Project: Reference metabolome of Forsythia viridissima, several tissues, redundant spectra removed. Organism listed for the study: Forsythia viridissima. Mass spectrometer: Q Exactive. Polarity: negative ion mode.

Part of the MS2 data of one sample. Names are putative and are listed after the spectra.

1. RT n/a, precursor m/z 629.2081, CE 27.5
475.1459;6 (C20H27O13-), 445.1349;4 (C19H25O12-), 427.1239;2, 333.1188;4 (C14H21O9-), 315.1082;22, 179.0562;6 (C6H11O6-), 161.0453;2, 160.0323;3, 159.0298;100 (C6H7O5-), 153.0556;7 (C8H9O3-),
141.0192;8 (C6H5O4-), 135.0452;12 (C8H7O2-), 131.0346;4, 129.0194;18 (C5H5O4-), 123.0453;3, 119.0348;9 (C4H7O4-), 115.0035;4, 113.0244;19 (C5H5O3-), 111.0088;22 (C5H3O3-), 108.0217;15 (C6H4O2-•),
101.0244;21 (C4H5O3-), 99.0087;18 (C4H3O3-), 97.0294;2, 95.0138;3, 89.0244;18 (C3H5O3-), 87.0087;8 (C3H3O3-), 85.0295;8 (C4H5O2-), 83.0138;6 (C4H3O2-), 75.0087;2, 73.0294;21 (C3H5O2-),
72.9930;3, 71.0138;22 (C3H3O2-), 69.0344;2, 68.9981;2, 59.0138;25 (C2H3O2-), 57.0344;3
2. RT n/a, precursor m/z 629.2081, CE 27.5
475.1434;9, 333.1186;26, 316.1107;3, 315.1080;62, 277.1223;3, 179.0560;11 (C6H11O6-), 161.0455;3, 160.0330;2, 159.0298;100 (C6H7O5-), 153.0557;13 (C8H9O3-),
149.0451;3, 143.0344;3, 141.0193;18 (C6H5O4-), 135.0452;29 (C8H7O2-), 131.0348;4 (C5H7O4-), 129.0193;17 (C5H5O4-), 123.0451;6 (C7H7O2-), 119.0349;23 (C4H7O4-), 113.0244;31 (C5H5O3-), 111.0087;39 (C5H3O3-),
108.0217;41 (C6H4O2-•), 101.0244;31 (C4H5O3-), 99.0086;16 (C4H3O3-), 97.0294;3, 95.0137;7 (C5H3O2-), 89.0244;46 (C3H5O3-), 87.0089;7 (C3H3O3-), 85.0295;14 (C4H5O2-), 83.0139;9 (C4H3O2-), 73.0294;17 (C3H5O2-),
72.9931;8 (C2HO3-), 71.0138;38 (C3H3O2-), 68.9981;4, 59.0138;54 (C2H3O2-), 57.0345;2, 55.0188;2
3. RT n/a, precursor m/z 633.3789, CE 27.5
633.3789;80 (precursor), 163.0401;3, 146.0329;4, 145.0294;100 (C9H5O2-), 119.0502;3, 117.0346;25 (C8H5O-)
4. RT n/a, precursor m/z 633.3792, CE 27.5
633.3788;77 (precursor), 163.0403;3, 146.0330;3, 145.0294;100 (C9H5O2-), 119.0501;3, 117.0346;23 (C8H5O-)
5. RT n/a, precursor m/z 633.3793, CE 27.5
633.3789;76 (precursor), 469.3318;1, 163.0397;3, 146.0328;4, 145.0295;100 (C9H5O2-), 119.0502;4, 117.0346;25 (C8H5O-)
6. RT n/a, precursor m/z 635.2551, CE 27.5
353.0854;2, 319.1396;22 (C14H23O8-), 316.1106;4, 315.1084;62 (C14H19O8-), 191.0561;10 (C7H11O6-), 179.0560;19 (C6H11O6-), 161.0455;13 (C6H9O5-), 157.0864;2, 153.0556;8 (C8H9O3-), 149.0455;4,
143.0349;9 (C6H7O4-), 135.0452;49 (C8H7O2-), 134.0373;5, 131.0349;5 (C5H7O4-), 123.0455;3, 119.0350;45 (C4H7O4-), 113.0244;29 (C5H5O3-), 108.0217;39 (C6H4O2-•), 107.0502;7 (C7H7O-), 101.0244;44 (C4H5O3-),
99.0087;1, 96.9599;2, 95.0139;4 (C5H3O2-), 93.0345;2, 91.0553;2, 89.0244;87 (C3H5O3-), 87.0086;3, 85.0294;14 (C4H5O2-), 83.0138;3, 73.0294;3,
72.9930;6 (C2HO3-), 71.0138;64 (C3H3O2-), 69.9020;2, 59.0138;100 (C2H3O2-), 58.0059;4, 57.0344;2
7. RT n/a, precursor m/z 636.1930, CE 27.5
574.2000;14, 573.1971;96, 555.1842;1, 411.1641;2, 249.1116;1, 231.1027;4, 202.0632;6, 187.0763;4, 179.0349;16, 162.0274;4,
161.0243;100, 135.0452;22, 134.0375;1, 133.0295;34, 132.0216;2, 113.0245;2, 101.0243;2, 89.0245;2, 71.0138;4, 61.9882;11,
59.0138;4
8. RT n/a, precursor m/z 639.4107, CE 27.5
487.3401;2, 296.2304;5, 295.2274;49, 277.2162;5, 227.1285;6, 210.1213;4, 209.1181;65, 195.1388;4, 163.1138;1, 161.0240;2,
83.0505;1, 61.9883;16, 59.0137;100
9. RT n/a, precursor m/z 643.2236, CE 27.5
643.2233;19 (precursor), 482.1750;8, 481.1709;70, 179.0349;7 (C9H7O4-), 162.0276;4, 161.0243;100 (C9H5O3-), 135.0451;9 (C8H7O2-), 133.0294;23 (C8H5O2-), 117.0348;1, 113.0243;1,
101.0242;2, 89.0244;1, 85.0296;1, 75.0085;1, 71.0138;3, 59.0138;4 (C2H3O2-)
10. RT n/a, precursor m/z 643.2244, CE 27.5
643.2231;15 (precursor), 625.2036;1, 482.1742;7, 481.1709;68, 215.0923;3, 183.0660;8 (C9H11O4-), 179.0349;7 (C9H7O4-), 165.0554;1, 162.0277;4, 161.0243;100 (C9H5O3-),
139.0399;5 (C7H7O3-), 137.0246;2, 135.0452;9 (C8H7O2-), 134.0367;1, 133.0295;22 (C8H5O2-), 132.0216;1, 121.0659;2, 117.0344;1, 101.0244;1, 89.0244;1,
71.0138;2, 65.0396;3, 59.0137;2
11. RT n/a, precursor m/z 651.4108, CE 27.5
651.4099;1 (precursor), 472.3508;14, 471.3475;100 (C30H47O4-), 179.0559;13 (C6H11O6-), 161.0453;3, 149.0450;1, 143.0349;2, 131.0350;1, 119.0348;4 (C4H7O4-), 113.0244;4 (C5H5O3-),
101.0244;8 (C4H5O3-), 89.0244;22 (C3H5O3-), 87.0086;1, 85.0295;1, 83.0140;1, 71.0138;15 (C3H3O2-), 61.9882;1, 59.0138;12 (C2H3O2-)
12. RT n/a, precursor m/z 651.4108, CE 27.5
633.3859;1, 497.3261;1, 472.3513;15, 471.3475;100 (C30H47O4-), 179.0561;9 (C6H11O6-), 161.0454;2, 149.0448;1, 131.0346;1, 119.0348;3, 113.0245;3,
104.9277;1, 101.0242;5 (C4H5O3-), 89.0244;13 (C3H5O3-), 71.0137;9 (C3H3O2-), 61.9883;5, 59.0138;10 (C2H3O2-)
13. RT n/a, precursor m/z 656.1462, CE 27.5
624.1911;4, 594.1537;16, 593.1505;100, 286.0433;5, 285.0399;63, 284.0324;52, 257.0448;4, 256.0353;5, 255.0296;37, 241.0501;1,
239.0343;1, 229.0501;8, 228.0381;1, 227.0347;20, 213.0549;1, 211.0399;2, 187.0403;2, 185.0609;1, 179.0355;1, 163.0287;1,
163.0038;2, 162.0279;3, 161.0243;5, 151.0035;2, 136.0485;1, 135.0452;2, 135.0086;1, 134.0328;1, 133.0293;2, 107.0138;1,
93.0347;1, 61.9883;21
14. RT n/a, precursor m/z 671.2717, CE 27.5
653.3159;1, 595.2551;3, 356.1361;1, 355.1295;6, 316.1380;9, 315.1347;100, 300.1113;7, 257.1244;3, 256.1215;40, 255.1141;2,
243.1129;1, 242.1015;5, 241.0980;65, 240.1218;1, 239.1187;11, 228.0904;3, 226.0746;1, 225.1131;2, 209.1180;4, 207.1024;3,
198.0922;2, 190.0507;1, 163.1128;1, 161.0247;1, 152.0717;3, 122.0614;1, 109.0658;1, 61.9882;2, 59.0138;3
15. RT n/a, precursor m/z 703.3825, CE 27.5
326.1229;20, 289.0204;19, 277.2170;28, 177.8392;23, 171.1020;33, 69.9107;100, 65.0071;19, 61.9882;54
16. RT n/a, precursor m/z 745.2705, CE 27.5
745.2696;7 (precursor), 584.2210;8, 583.2180;33 (C31H35O11-), 565.2052;7, 535.1979;11 (C30H31O9-), 388.1483;6, 387.1445;39 (C21H23O7-), 372.1206;6, 357.1348;8 (C20H21O6-), 196.0694;5,
195.0661;92 (C10H11O4-), 193.0504;6 (C10H9O4-), 181.0506;10 (C9H9O4-), 180.0429;6, 177.0552;5 (C10H9O3-), 166.0589;5, 166.0268;6, 165.0555;100 (C9H9O3-), 164.0476;5, 163.0400;5 (C9H7O3-),
161.0244;4 (C9H5O3-), 151.0403;13 (C8H7O3-), 150.0321;90 (C8H6O3-•), 149.0243;18 (C8H5O3-), 139.0401;4 (C7H7O3-), 136.0166;11 (C7H4O3-•), 123.0457;4, 122.0373;13 (C7H6O2-•), 121.0296;6 (C7H5O2-), 119.0503;5 (C8H7O-),
89.0243;4 (C3H5O3-), 88.9879;12 (C2HO4-), 83.0139;7 (C4H3O2-), 71.0137;5 (C3H3O2-), 61.9882;10, 59.0137;9 (C2H3O2-)
17. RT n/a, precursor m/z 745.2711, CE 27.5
584.2208;9, 583.2181;39 (C31H35O11-), 536.1996;7, 535.1967;38, 388.1483;4, 387.1446;36 (C21H23O7-), 369.1340;19 (C21H21O6-), 357.1343;8 (C20H21O6-), 354.1095;4, 339.0871;9 (C19H15O6-),
195.0661;65 (C10H11O4-), 190.0631;4, 181.0504;13 (C9H9O4-), 180.0430;7, 179.0563;6 (C6H11O6-), 166.0587;5, 166.0273;10 (C8H6O4-•), 165.0556;100 (C9H9O3-), 164.0480;6, 151.0400;19 (C8H7O3-),
150.0322;93 (C8H6O3-•), 149.0243;25 (C8H5O3-), 143.0349;4, 136.0166;15 (C7H4O3-•), 135.0453;7 (C8H7O2-), 122.0374;15 (C7H6O2-•), 121.0295;9 (C7H5O2-), 119.0349;17 (C4H7O4-), 113.0245;12 (C5H5O3-), 101.0244;18 (C4H5O3-),
93.0348;4, 89.0244;41 (C3H5O3-), 85.0294;5 (C4H5O2-), 71.0138;33 (C3H3O2-), 61.9883;6, 59.0138;45 (C2H3O2-)
18. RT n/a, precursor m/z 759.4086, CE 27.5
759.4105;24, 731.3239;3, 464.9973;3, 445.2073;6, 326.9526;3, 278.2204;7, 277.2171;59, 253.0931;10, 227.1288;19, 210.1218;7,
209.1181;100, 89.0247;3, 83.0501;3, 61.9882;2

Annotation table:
1 (629.2081): Ion formula C28H37O16-; adduct and structure open.
2 (629.2081): Ion formula C28H37O16-; adduct and structure open.
3 (633.3789): Ion C39H53O7-, likely [M-H]- of C39H54O7; structure open.
Possible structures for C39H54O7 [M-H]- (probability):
  3-O-trans-p-coumaroyltormentic acid, CC1CCC2(C(=O)O)CCC3(C)C(=CCC4C5(C)CC(O)C(OC(=O)C=Cc6ccc(O)cc6)C(C)(C)C5CCC43C)C2C1(C)O, p=0.18
  3-O-Coumaroylarjunolic acid, CC1(C)CCC2(C(=O)O)CCC3(C)C(=CCC4C5(C)CC(O)C(OC(=O)C=Cc6ccc(O)cc6)C(C)(CO)C5CCC43C)C2C1, p=0.04
  CC12C=C3CC(=O)C4C(C)(COC(=O)C=Cc5ccc(O)cc5)C(O)CCC4(C)C3CCC1C1(C)CCC(O)C(C)(CO)C1CC2, p=0.03
  not listed, p=0.75
4 (633.3792): Ion C39H53O7-, likely [M-H]- of C39H54O7; structure open.
Possible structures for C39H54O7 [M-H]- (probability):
  3-O-trans-p-coumaroyltormentic acid, CC1CCC2(C(=O)O)CCC3(C)C(=CCC4C5(C)CC(O)C(OC(=O)C=Cc6ccc(O)cc6)C(C)(C)C5CCC43C)C2C1(C)O, p=0.18
  3-O-Coumaroylarjunolic acid, CC1(C)CCC2(C(=O)O)CCC3(C)C(=CCC4C5(C)CC(O)C(OC(=O)C=Cc6ccc(O)cc6)C(C)(CO)C5CCC43C)C2C1, p=0.04
  CC12C=C3CC(=O)C4C(C)(COC(=O)C=Cc5ccc(O)cc5)C(O)CCC4(C)C3CCC1C1(C)CCC(O)C(C)(CO)C1CC2, p=0.03
  not listed, p=0.75
5 (633.3793): Ion C39H53O7-, likely [M-H]- of C39H54O7; structure open.
Possible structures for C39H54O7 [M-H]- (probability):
  3-O-trans-p-coumaroyltormentic acid, CC1CCC2(C(=O)O)CCC3(C)C(=CCC4C5(C)CC(O)C(OC(=O)C=Cc6ccc(O)cc6)C(C)(C)C5CCC43C)C2C1(C)O, p=0.18
  3-O-Coumaroylarjunolic acid, CC1(C)CCC2(C(=O)O)CCC3(C)C(=CCC4C5(C)CC(O)C(OC(=O)C=Cc6ccc(O)cc6)C(C)(CO)C5CCC43C)C2C1, p=0.04
  CC12C=C3CC(=O)C4C(C)(COC(=O)C=Cc5ccc(O)cc5)C(O)CCC4(C)C3CCC1C1(C)CCC(O)C(C)(CO)C1CC2, p=0.03
  not listed, p=0.75
6 (635.2551): Ion formula C28H43O16-; adduct and structure open.
7 (636.1930): Not annotated.
8 (639.4107): No confident match or formula.
9 (643.2236): Ion C29H39O16-, likely [M-H]- of C29H40O16; structure open.
10 (643.2244): Ion C29H39O16-, likely [M-H]- of C29H40O16; structure open. Class: Cinnamic acids and derivatives.
11 (651.4108): Ion formula C36H59O10-; adduct and structure open.
12 (651.4108): Ion formula C36H59O10-; adduct and structure open.
13 (656.1462): Not annotated.
14 (671.2717): Unassigned.
15 (703.3825): Unassigned.
16 (745.2705): Ion formula C37H45O16-; adduct and structure open.
17 (745.2711): Ion C37H45O16-, likely [M-H]- of C37H46O16; structure open. Class: Lignan glycosides.
18 (759.4086): Unknown.
